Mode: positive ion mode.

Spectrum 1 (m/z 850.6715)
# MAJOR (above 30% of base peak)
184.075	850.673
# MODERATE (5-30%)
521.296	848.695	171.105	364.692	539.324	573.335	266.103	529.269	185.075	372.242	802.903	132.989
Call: [M+H]+ of PC O-42:5, C50H92NO7P (rule-based lipid annotation). Only the total of carbons and double bonds is known. Retention time: 5.2 min.

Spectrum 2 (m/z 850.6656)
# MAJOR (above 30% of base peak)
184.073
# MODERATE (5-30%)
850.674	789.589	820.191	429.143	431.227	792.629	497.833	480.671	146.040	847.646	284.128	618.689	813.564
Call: [M+H]+ of PC O-42:5, C50H92NO7P (rule-based lipid annotation). Retention time: 5.5 min.
Fragment ions: 184.073: C5H15NO4P+; 618.689: C43H88N+; 792.629: C47H87NO6P+; 850.674: precursor

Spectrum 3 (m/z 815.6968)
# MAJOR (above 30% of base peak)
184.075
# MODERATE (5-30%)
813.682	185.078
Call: Ion C47H96N2O6P+, likely [M+H]+ of C47H95N2O6P; structure open. Likely class: Sphingolipids. (p = 0.91). Retention time: 5.6 min.

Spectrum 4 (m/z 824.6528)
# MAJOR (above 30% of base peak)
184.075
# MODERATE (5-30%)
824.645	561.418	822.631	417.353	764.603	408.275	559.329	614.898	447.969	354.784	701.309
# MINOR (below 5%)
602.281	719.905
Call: Level 3: PC O-40:4 | C48H90NO7P | [M+H]+. Sum composition; the individual chains are not resolved. Retention time: 5.4 min.
Fragment ions: 764.603: C45H83NO6P+; 824.645: precursor

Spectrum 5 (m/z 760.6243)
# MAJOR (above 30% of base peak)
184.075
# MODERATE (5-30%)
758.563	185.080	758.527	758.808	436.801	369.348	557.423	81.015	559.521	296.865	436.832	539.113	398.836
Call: ether phosphatidylcholine; PC O-35:1; C43H86NO7P; [M+H]+. Sum composition; the individual chains are not resolved. Retention time: 6.0 min.
Fragment ions: 369.348: C27H45+; 559.521: C34H72O3P+

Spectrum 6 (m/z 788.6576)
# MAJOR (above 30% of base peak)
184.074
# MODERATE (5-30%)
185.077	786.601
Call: [M+H]+ of PC O-37:1, C45H90NO7P (rule-based lipid annotation). Only the total of carbons and double bonds is known. Retention time: 6.0 min.

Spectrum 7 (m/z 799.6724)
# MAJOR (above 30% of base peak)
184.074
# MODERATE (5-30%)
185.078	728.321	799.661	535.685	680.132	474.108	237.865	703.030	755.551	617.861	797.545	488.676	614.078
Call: SM 41:2;O2, C46H91N2O6P, [M+H]+; sphingomyelin by its class-specific fragments. Sum composition; the individual chains are not resolved. Retention time: 5.0 min.

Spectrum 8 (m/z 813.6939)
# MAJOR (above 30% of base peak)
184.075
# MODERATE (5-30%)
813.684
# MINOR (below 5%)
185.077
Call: Lipid SM 42:2;O2 (C47H93N2O6P, [M+H]+); chains and positions are not fixed. (p = 0.93). Retention time: 4.9 min.

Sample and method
Species: Homo sapiens
Instrument: maXis
Preparation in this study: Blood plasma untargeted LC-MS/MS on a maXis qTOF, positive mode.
Clinical group: after antibiotics
Time: 480 min after dosing
Treatment: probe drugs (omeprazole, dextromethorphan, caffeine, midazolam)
Method: LC-MS/MS positive mode maXis
Material: blood plasma
Title: INN - Drug Metabolism Blood
